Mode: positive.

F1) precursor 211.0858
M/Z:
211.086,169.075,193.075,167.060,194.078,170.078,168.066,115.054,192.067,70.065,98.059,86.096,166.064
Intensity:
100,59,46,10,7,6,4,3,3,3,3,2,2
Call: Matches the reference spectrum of 1-acetyl beta carboline. Formula C13H10N2O, ion [M+H]+, structure CC(=O)c1nccc2c1[nH]c1ccccc12. Compound class: Alkaloids and derivatives > Harmala alkaloids. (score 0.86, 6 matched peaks). Elutes at 462 s.
Peak assignments: 166.064 = C12H8N+ | 167.060 = C11H7N2+ | 169.075 = C11H9N2+ | 193.075 = C13H9N2+ | 211.086 = C13H11N2O+ precursor

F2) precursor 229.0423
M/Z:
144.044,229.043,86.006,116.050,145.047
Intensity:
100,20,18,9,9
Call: Likely formula C12H8N2OS ([M+H]+, ion C12H9N2OS+). Class: Indoles and derivatives. Elutes at 482 s.
Candidates for C12H8N2OS [M+H]+, with the chance of each: Indothiazinone, O=C(c1nccs1)c1c[nH]c2ccccc12 0.30 | O=C(c1cncs1)c1c[nH]c2ccccc12 (in silico) 0.06 | not listed 0.64
Peak assignments: 86.006 = C3H4NS+ | 116.050 = C8H6N+ | 144.044 = C9H6NO+ | 229.043 = C12H9N2OS+ precursor

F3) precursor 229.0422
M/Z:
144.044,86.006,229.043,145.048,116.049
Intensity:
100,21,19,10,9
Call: Likely formula C12H8N2OS ([M+H]+, ion C12H9N2OS+). Class: Indoles and derivatives. Elutes at 483 s.
Candidates for C12H8N2OS [M+H]+, with the chance of each: Indothiazinone, O=C(c1nccs1)c1c[nH]c2ccccc12 0.30 | O=C(c1cncs1)c1c[nH]c2ccccc12 (in silico) 0.06 | not listed 0.64
Peak assignments: 86.006 = C3H4NS+ | 116.049 = C8H6N+ | 144.044 = C9H6NO+ | 229.043 = C12H9N2OS+ precursor

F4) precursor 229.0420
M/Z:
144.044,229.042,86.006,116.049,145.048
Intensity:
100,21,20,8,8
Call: Likely formula C12H8N2OS ([M+H]+, ion C12H9N2OS+). Class: Indoles and derivatives. Elutes at 497 s.
Candidates for C12H8N2OS [M+H]+, with the chance of each: Indothiazinone, O=C(c1nccs1)c1c[nH]c2ccccc12 0.30 | O=C(c1cncs1)c1c[nH]c2ccccc12 (in silico) 0.06 | not listed 0.64
Peak assignments: 86.006 = C3H4NS+ | 116.049 = C8H6N+ | 144.044 = C9H6NO+ | 229.042 = C12H9N2OS+ precursor

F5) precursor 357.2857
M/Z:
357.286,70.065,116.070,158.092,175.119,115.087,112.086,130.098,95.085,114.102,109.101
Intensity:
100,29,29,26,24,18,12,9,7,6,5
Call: Level 3: C18H36N4O3 | [M+H]+ | Arg-C12:0 or isomer | CCCCCCCCCCCC(=O)NC(CCCN=C(N)N)C(=O)O Chain, branch and double-bond positions are not determined. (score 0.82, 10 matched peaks). Elutes at 547 s.
Peak assignments: 70.065 = C4H8N+ | 95.085 = C7H11+ | 109.101 = C8H13+ | 112.086 = C5H10N3+ | 114.102 = C5H12N3+ | 115.087 = C5H11N2O+ | 116.070 = C5H10NO2+ | 130.098 = C5H12N3O+ | 158.092 = C6H12N3O2+ | 175.119 = C6H15N4O2+ | 357.286 = C18H37N4O3+ precursor

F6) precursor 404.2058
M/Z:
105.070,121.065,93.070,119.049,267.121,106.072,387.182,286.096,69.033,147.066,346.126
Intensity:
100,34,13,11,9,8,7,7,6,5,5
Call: Likely formula C22H26O6 ([M+NH4]+, ion C22H30NO6+). Elutes at 552 s.
Candidates for C22H26O6 [M+NH4]+, with the chance of each: Cc1ccc(C2OC3COC(c4ccc(C)cc4)OC3C(C(O)CO)O2)cc1 0.47 | Cc1ccc(C2OCC(C(O)C(O)C3COC(c4ccc(C)cc4)O3)O2)cc1 0.09 | Cc1ccccc1C1OC2COC(c3ccccc3C)OC2C(C(O)CO)O1 0.04 | Cc1ccc(C2OCC(C3OC(c4ccc(C)cc4)OC3C(O)CO)O2)cc1 0.03 | not listed 0.37
Peak assignments: 69.033 = C4H5O+ | 93.070 = C7H9+ | 105.070 = C8H9+ | 119.049 = C8H7O+ | 121.065 = C8H9O+ | 147.066 = C6H11O4+ | 267.121 = C14H19O5+ | 346.126 = C18H20NO6+ | 387.182 = C22H27O6+

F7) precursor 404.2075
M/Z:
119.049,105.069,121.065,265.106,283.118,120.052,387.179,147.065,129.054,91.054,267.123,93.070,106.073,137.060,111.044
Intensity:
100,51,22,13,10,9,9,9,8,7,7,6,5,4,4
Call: Likely formula C22H26O6 ([M+NH4]+, ion C22H30NO6+). Elutes at 557 s.
Candidates for C22H26O6 [M+NH4]+, with the chance of each: Cc1ccc(C2OC3COC(c4ccc(C)cc4)OC3C(C(O)CO)O2)cc1 0.44 | Cc1ccc(C2OCC(C(O)C(O)C3COC(c4ccc(C)cc4)O3)O2)cc1 0.07 | Cc1ccc(C2OCC(C3OC(c4ccc(C)cc4)OC3C(O)CO)O2)cc1 0.04 | Cc1cccc(C2OC3COC(c4cccc(C)c4)OC3C(C(O)CO)O2)c1 0.03 | not listed 0.42
Peak assignments: 91.054 = C7H7+ | 93.070 = C7H9+ | 105.069 = C8H9+ | 111.044 = C6H7O2+ | 119.049 = C8H7O+ | 121.065 = C8H9O+ | 129.054 = C6H9O3+ | 137.060 = C8H9O2+ | 147.065 = C6H11O4+ | 265.106 = C14H17O5+ | 267.123 = C14H19O5+ | 283.118 = C14H19O6+ | 387.179 = C22H27O6+

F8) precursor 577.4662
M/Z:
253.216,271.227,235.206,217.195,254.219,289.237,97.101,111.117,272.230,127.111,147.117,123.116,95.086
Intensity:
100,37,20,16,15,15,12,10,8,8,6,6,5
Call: Composition C32H65O8+; not identified further. Elutes at 563 s.
Peak assignments: 95.086 = C7H11+ | 97.101 = C7H13+ | 111.117 = C8H15+ | 123.116 = C9H15+ | 127.111 = C8H15O+ | 147.117 = C11H15+ | 217.195 = C16H25+ | 235.206 = C16H27O+ | 253.216 = C16H29O2+ | 271.227 = C16H31O3+ | 289.237 = C16H33O4+

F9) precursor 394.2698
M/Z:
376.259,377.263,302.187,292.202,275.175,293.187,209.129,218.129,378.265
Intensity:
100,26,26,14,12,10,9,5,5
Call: Likely formula C21H35N3O4 ([M+H]+, ion C21H36N3O4+). Elutes at 582 s.
Candidates for C21H35N3O4 [M+H]+, with the chance of each: CC(C)(C)C(=O)NCC1OC(Cc2cc(CN3CCCCC3)on2)CCC1O (in silico) 0.10 | not listed 0.90
Peak assignments: 209.129 = C11H17N2O2+ | 218.129 = C12H16N3O+ | 275.175 = C16H23N2O2+ | 292.202 = C16H26N3O2+ | 293.187 = C16H25N2O3+ | 376.259 = C21H34N3O3+

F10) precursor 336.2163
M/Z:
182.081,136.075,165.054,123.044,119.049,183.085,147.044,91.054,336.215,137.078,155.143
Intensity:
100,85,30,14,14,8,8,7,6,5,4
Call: Putatively C10:0 N-Acyl Tyrosine (C19H29NO4, [M+H]+): CCCCCCCCCC(=O)NC(Cc1ccc(O)cc1)C(=O)O. Class: Organic acids and derivatives / Carboxylic acids and derivatives. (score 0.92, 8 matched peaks). Elutes at 589 s.
Peak assignments: 91.054 = C7H7+ benzyl/tropylium | 119.049 = C8H7O+ | 123.044 = C7H7O2+ | 136.075 = C8H10NO+ tyrosine immonium | 147.044 = C9H7O2+ | 155.143 = C10H19O+ (*C(=O)CCCCCCCCC) | 165.054 = C9H9O3+ (*C(Cc1ccc(O)cc1)C(=O)O) | 182.081 = C9H12NO3+ (*NC(Cc1ccc(O)cc1)C(=O)O) | 336.215 = C19H30NO4+ precursor

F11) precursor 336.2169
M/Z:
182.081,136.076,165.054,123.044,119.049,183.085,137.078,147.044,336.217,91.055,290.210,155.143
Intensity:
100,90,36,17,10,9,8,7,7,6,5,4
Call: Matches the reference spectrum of C10:0 N-Acyl Tyrosine. Formula C19H29NO4, ion [M+H]+, structure C(CCCCC)CCCC(=O)NC(Cc1ccc(O)cc1)C(=O)O. Compound class: Organic acids and derivatives / Carboxylic acids and derivatives. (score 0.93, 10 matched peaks). Elutes at 590 s.
Peak assignments: 91.055 = C7H7+ benzyl/tropylium | 119.049 = C8H7O+ | 123.044 = C7H7O2+ | 136.076 = C8H10NO+ tyrosine immonium | 147.044 = C9H7O2+ | 155.143 = C10H19O+ (*C(=O)CCCCCCCCC) | 165.054 = C9H9O3+ (*C(Cc1ccc(O)cc1)C(=O)O) | 182.081 = C9H12NO3+ (*NC(Cc1ccc(O)cc1)C(=O)O) | 290.210 = C18H28NO2+ | 336.217 = C19H30NO4+ precursor

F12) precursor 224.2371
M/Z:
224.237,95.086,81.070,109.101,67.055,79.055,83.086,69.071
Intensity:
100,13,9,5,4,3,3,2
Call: Composition C15H30N+; not identified further. Elutes at 596 s.
Peak assignments: 67.055 = C5H7+ | 69.071 = C5H9+ | 79.055 = C6H7+ | 81.070 = C6H9+ | 83.086 = C6H11+ | 95.086 = C7H11+ | 109.101 = C8H13+ | 224.237 = C15H30N+ precursor

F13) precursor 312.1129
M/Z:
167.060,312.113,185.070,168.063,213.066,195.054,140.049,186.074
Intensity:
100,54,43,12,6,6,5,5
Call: Likely formula C20H13N3O ([M+H]+, ion C20H14N3O+). Elutes at 604 s.
Candidates for C20H13N3O [M+H]+, with the chance of each: (1H-Indol-3-yl)(9H-pyrido[3,4-b]indol-1-yl)methanone, O=C(c1c[nH]c2ccccc12)c1nccc2c1[nH]c1ccccc12 0.50 | Marinoquinoline F, O=C(c1c[nH]c2ccccc12)c1nc2ccccc2c2cc[nH]c12 0.12 | not listed 0.38
Peak assignments: 140.049 = C10H6N+ | 167.060 = C11H7N2+ | 185.070 = C11H9N2O+ | 195.054 = C12H7N2O+ | 312.113 = C20H14N3O+ precursor

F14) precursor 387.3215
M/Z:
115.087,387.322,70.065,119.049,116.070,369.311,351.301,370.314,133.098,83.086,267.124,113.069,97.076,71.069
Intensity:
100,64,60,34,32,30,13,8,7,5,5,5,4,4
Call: Likely formula C21H42N2O4 ([M+H]+, ion C21H43N2O4+). Class: Carboxylic acids and derivatives. Elutes at 625 s.
Peak assignments: 70.065 = C4H8N+ | 83.086 = C6H11+ | 97.076 = C5H9N2+ | 113.069 = C5H9N2O+ | 115.087 = C5H11N2O+ | 116.070 = C5H10NO2+ | 119.049 = C8H7O+ | 133.098 = C5H13N2O2+ | 351.301 = C21H39N2O2+ | 369.311 = C21H41N2O3+ | 387.322 = C21H43N2O4+ precursor

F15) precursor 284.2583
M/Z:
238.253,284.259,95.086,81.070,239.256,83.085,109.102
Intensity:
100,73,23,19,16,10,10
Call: Likely formula C17H33NO2 ([M+H]+, ion C17H34NO2+). Elutes at 635 s.
Candidates for C17H33NO2 [M+H]+, with the chance of each: CCCCCCCCCCCC1CCCC(C(=O)O)N1 (in silico) 0.09 | CCCCCCC=CCCCCCCCC(N)C(=O)O (in silico) 0.08 | 5-dodecylpyrrolidine-2-carboxylic acid, CCCCCCCCCCCCC1CCC(C(=O)O)N1 0.08 | not listed 0.75
Peak assignments: 81.070 = C6H9+ | 83.085 = C6H11+ | 95.086 = C7H11+ | 109.102 = C8H13+ | 238.253 = C16H32N+ | 284.259 = C17H34NO2+ precursor

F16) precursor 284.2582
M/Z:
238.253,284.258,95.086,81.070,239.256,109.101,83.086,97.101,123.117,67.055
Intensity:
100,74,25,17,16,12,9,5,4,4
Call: Likely formula C17H33NO2 ([M+H]+, ion C17H34NO2+). Elutes at 637 s.
Candidates for C17H33NO2 [M+H]+, with the chance of each: CCCCCCCCCCCC1CCCC(C(=O)O)N1 (in silico) 0.09 | CCCCCCC=CCCCCCCCC(N)C(=O)O (in silico) 0.08 | 5-dodecylpyrrolidine-2-carboxylic acid, CCCCCCCCCCCCC1CCC(C(=O)O)N1 0.08 | not listed 0.75
Peak assignments: 67.055 = C5H7+ | 81.070 = C6H9+ | 83.086 = C6H11+ | 95.086 = C7H11+ | 97.101 = C7H13+ | 109.101 = C8H13+ | 123.117 = C9H15+ | 238.253 = C16H32N+ | 284.258 = C17H34NO2+ precursor

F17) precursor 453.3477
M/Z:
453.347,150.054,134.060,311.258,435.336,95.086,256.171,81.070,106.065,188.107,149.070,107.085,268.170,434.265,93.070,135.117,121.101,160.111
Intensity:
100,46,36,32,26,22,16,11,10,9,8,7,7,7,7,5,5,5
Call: Composition C29H45N2O2+; not identified further. Elutes at 656 s.
Peak assignments: 81.070 = C6H9+ | 93.070 = C7H9+ | 95.086 = C7H11+ | 106.065 = C7H8N+ | 107.085 = C8H11+ | 121.101 = C9H13+ | 134.060 = C8H8NO+ | 135.117 = C10H15+ | 149.070 = C8H9N2O+ | 150.054 = C8H8NO2+ | 160.111 = C11H14N+ | 188.107 = C12H14NO+ | 256.171 = C17H22NO+ | 268.170 = C18H22NO+ | 435.336 = C29H43N2O+ | 453.347 = C29H45N2O2+ precursor

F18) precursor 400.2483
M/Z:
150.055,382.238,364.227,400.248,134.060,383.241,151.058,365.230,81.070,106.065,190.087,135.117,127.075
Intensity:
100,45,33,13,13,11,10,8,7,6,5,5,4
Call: Likely formula C24H33NO4 ([M+H]+, ion C24H34NO4+). Elutes at 671 s.
Candidates for C24H33NO4 [M+H]+, with the chance of each: CC(=CCCC(C)=CCc1cc(C(=O)O)ccc1N)CCC=C(C)CCC(=O)O (in silico) 0.17 | not listed 0.83
Peak assignments: 81.070 = C6H9+ | 106.065 = C7H8N+ | 127.075 = C7H11O2+ | 134.060 = C8H8NO+ | 135.117 = C10H15+ | 150.055 = C8H8NO2+ | 190.087 = C11H12NO2+ | 364.227 = C24H30NO2+ | 382.238 = C24H32NO3+ | 400.248 = C24H34NO4+ precursor

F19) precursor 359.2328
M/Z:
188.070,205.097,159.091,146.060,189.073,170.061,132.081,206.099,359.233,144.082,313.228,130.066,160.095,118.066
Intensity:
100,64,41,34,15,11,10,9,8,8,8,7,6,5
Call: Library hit: C10:0 N-Acyl Tryptophan; C21H30N2O3; [M+H]+; [nH]1cc(CC(NC(=O)CCCCCCCCC)C(=O)O)c2ccccc12. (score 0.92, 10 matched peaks). Elutes at 672 s.
Peak assignments: 118.066 = C8H8N+ (*c1c[nH]c2ccccc12) | 130.066 = C9H8N+ indolylmethyl (quinolinium) | 132.081 = C9H10N+ (*Cc1c[nH]c2ccccc12) | 146.060 = C9H8NO+ | 159.091 = C10H11N2+ tryptophan immonium | 170.061 = C11H8NO+ | 188.070 = C11H10NO2+ (*C(Cc1c[nH]c2ccccc12)C(=O)O) | 205.097 = C11H13N2O2+ (*NC(Cc1c[nH]c2ccccc12)C(=O)O) | 313.228 = C20H29N2O+ | 359.233 = C21H31N2O3+ precursor

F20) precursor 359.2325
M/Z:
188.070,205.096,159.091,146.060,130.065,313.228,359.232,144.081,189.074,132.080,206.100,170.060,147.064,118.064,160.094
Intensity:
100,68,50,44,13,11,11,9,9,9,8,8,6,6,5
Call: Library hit: C10:0 N-Acyl Tryptophan; C21H30N2O3; [M+H]+; CCCCCCCCCC(=O)NC(Cc1c[nH]c2ccccc12)C(=O)O. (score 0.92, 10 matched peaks). Elutes at 675 s.
Peak assignments: 118.064 = C8H8N+ (*c1c[nH]c2ccccc12) | 130.065 = C9H8N+ indolylmethyl (quinolinium) | 132.080 = C9H10N+ (*Cc1c[nH]c2ccccc12) | 144.081 = C10H10N+ | 146.060 = C9H8NO+ | 159.091 = C10H11N2+ tryptophan immonium | 170.060 = C11H8NO+ | 188.070 = C11H10NO2+ (*C(Cc1c[nH]c2ccccc12)C(=O)O) | 205.096 = C11H13N2O2+ (*NC(Cc1c[nH]c2ccccc12)C(=O)O) | 313.228 = C20H29N2O+ | 359.232 = C21H31N2O3+ precursor

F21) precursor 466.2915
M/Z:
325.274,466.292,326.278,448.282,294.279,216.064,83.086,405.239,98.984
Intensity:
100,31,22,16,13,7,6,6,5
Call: lysophosphatidylethanolamine; LPE 17:1; C22H44NO7P; [M+H]+. Elutes at 697 s.
Peak assignments: 83.086 = C6H11+ | 98.984 = H4O4P+ | 294.279 = C19H36NO+ | 325.274 = C20H37O3+ | 405.239 = C20H38O6P+ | 448.282 = C22H43NO6P+ | 466.292 = C22H45NO7P+ precursor

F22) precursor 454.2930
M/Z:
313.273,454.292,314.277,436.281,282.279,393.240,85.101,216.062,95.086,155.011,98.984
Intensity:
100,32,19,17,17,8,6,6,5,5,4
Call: LPE 16:0, C21H44NO7P, [M+H]+; lysophosphatidylethanolamine by its class-specific fragments. Elutes at 705 s.
Peak assignments: 85.101 = C6H13+ | 95.086 = C7H11+ | 98.984 = H4O4P+ | 155.011 = C3H8O5P+ | 216.062 = C5H15NO6P+ | 282.279 = C18H36NO+ | 313.273 = C19H37O3+ | 393.240 = C19H38O6P+ | 436.281 = C21H43NO6P+ | 454.292 = C21H45NO7P+ precursor

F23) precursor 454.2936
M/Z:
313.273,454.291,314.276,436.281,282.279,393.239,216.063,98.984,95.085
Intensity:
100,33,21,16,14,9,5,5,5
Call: Level 3: LPE 16:0 | C21H44NO7P | [M+H]+. Elutes at 708 s.
Peak assignments: 95.085 = C7H11+ | 98.984 = H4O4P+ | 216.063 = C5H15NO6P+ | 282.279 = C18H36NO+ | 313.273 = C19H37O3+ | 393.239 = C19H38O6P+ | 436.281 = C21H43NO6P+ | 454.291 = C21H45NO7P+ precursor

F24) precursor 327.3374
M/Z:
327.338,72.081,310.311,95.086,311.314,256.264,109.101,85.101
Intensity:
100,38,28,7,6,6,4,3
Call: [M+H]+ of C20H42N2O. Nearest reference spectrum palmitoylputrescine, CCCCCCCCCCCCCCCC(=O)NCCCCN; the fit is partial, so an isomer is as likely. Chain, branch and double-bond positions are not determined. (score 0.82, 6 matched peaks). Elutes at 714 s.
Peak assignments: 72.081 = C4H10N+ | 85.101 = C6H13+ | 95.086 = C7H11+ | 109.101 = C8H13+ | 256.264 = C16H34NO+ | 310.311 = C20H40NO+ | 327.338 = C20H43N2O+ precursor

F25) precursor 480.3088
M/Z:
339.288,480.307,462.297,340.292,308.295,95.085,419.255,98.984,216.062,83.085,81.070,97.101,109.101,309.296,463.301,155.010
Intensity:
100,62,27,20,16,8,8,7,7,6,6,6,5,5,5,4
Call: lysophosphatidylethanolamine; LPE 18:1; C23H46NO7P; [M+H]+. Elutes at 724 s.
Peak assignments: 81.070 = C6H9+ | 83.085 = C6H11+ | 95.085 = C7H11+ | 97.101 = C7H13+ | 98.984 = H4O4P+ | 109.101 = C8H13+ | 155.010 = C3H8O5P+ | 216.062 = C5H15NO6P+ | 308.295 = C20H38NO+ | 339.288 = C21H39O3+ | 419.255 = C21H40O6P+ | 462.297 = C23H45NO6P+ | 480.307 = C23H47NO7P+ precursor

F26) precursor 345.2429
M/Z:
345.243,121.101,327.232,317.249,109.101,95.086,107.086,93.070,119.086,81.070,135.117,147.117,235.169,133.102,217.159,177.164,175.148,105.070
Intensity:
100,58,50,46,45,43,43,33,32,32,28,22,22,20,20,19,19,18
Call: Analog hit: Agatholal | C=C1CCC2C(C)(C=O)CCCC2(C)C1CCC(C)=CCO | [M+H-H2O]+ | delta +58.0055 | +C2H2O2. 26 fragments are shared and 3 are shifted. Ion formula C22H33O3+. The scaffold is a hypothesis. Elutes at 748 s.
Peak assignments: 81.070 = C6H9+ | 93.070 = C7H9+ | 95.086 = C7H11+ | 105.070 = C8H9+ | 107.086 = C8H11+ | 109.101 = C8H13+ | 119.086 = C9H11+ | 121.101 = C9H13+ | 133.102 = C10H13+ | 135.117 = C10H15+ | 147.117 = C11H15+ | 175.148 = C13H19+ | 177.164 = C13H21+ | 235.169 = C15H23O2+ | 317.249 = C21H33O2+ | 327.232 = C22H31O2+ | 345.243 = C22H33O3+ precursor

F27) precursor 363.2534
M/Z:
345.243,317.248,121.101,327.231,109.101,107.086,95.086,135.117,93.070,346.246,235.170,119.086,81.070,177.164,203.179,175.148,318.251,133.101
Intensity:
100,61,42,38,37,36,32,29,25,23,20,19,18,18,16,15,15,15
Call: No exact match. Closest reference: copalic acid, C=C1CCC2C(C)(C)CCCC2(C)C1CCC(C)=CC(=O)O ([M+H]+ 305.2475), shifted by +58.0055 (+C2H2O2). (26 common, 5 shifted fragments) So [M+H]+ of C22H34O4. Treat the relationship as a lead only. Elutes at 749 s.
Peak assignments: 81.070 = C6H9+ | 93.070 = C7H9+ | 95.086 = C7H11+ | 107.086 = C8H11+ | 109.101 = C8H13+ | 119.086 = C9H11+ | 121.101 = C9H13+ | 133.101 = C10H13+ | 135.117 = C10H15+ | 175.148 = C13H19+ | 177.164 = C13H21+ | 203.179 = C15H23+ | 235.170 = C15H23O2+ | 317.248 = C21H33O2+ | 327.231 = C22H31O2+ | 345.243 = C22H33O3+

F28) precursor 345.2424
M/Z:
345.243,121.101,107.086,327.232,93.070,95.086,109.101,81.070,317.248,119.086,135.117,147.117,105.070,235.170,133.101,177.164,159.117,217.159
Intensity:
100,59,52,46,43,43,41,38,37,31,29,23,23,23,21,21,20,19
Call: Composition C22H33O3+; not identified further. Elutes at 750 s.
Peak assignments: 81.070 = C6H9+ | 93.070 = C7H9+ | 95.086 = C7H11+ | 105.070 = C8H9+ | 107.086 = C8H11+ | 109.101 = C8H13+ | 119.086 = C9H11+ | 121.101 = C9H13+ | 133.101 = C10H13+ | 135.117 = C10H15+ | 147.117 = C11H15+ | 159.117 = C12H15+ | 177.164 = C13H21+ | 217.159 = C15H21O+ | 235.170 = C15H23O2+ | 317.248 = C21H33O2+ | 327.232 = C22H31O2+ | 345.243 = C22H33O3+ precursor

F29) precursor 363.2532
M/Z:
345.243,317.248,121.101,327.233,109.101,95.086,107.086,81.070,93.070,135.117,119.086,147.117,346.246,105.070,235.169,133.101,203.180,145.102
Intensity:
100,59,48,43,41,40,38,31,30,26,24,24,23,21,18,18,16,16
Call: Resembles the [M+H-H2O]+ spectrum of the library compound (C=C1CCC2C(C)(C(=O)O)CCCC2(C)C1CCC(=CCO)CO, m/z 319.2268); the precursor differs by +C2H4O. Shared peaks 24, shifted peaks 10. Ion formula C22H35O4+. Treat the relationship as a lead only. Elutes at 751 s.
Peak assignments: 81.070 = C6H9+ | 93.070 = C7H9+ | 95.086 = C7H11+ | 105.070 = C8H9+ | 107.086 = C8H11+ | 109.101 = C8H13+ | 119.086 = C9H11+ | 121.101 = C9H13+ | 133.101 = C10H13+ | 135.117 = C10H15+ | 145.102 = C11H13+ | 147.117 = C11H15+ | 235.169 = C15H23O2+ | 317.248 = C21H33O2+ | 327.233 = C22H31O2+ | 345.243 = C22H33O3+

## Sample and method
Sample origin: Burkholderia
Acquired on: impact
Time: 24 h
Medium: LB
Strain: Burkholderia thailandensis E264
Extract: ethyl acetate
Title: Burkholderia trimethoprim LB
Keywords: Burkholderia, Trimethoprim
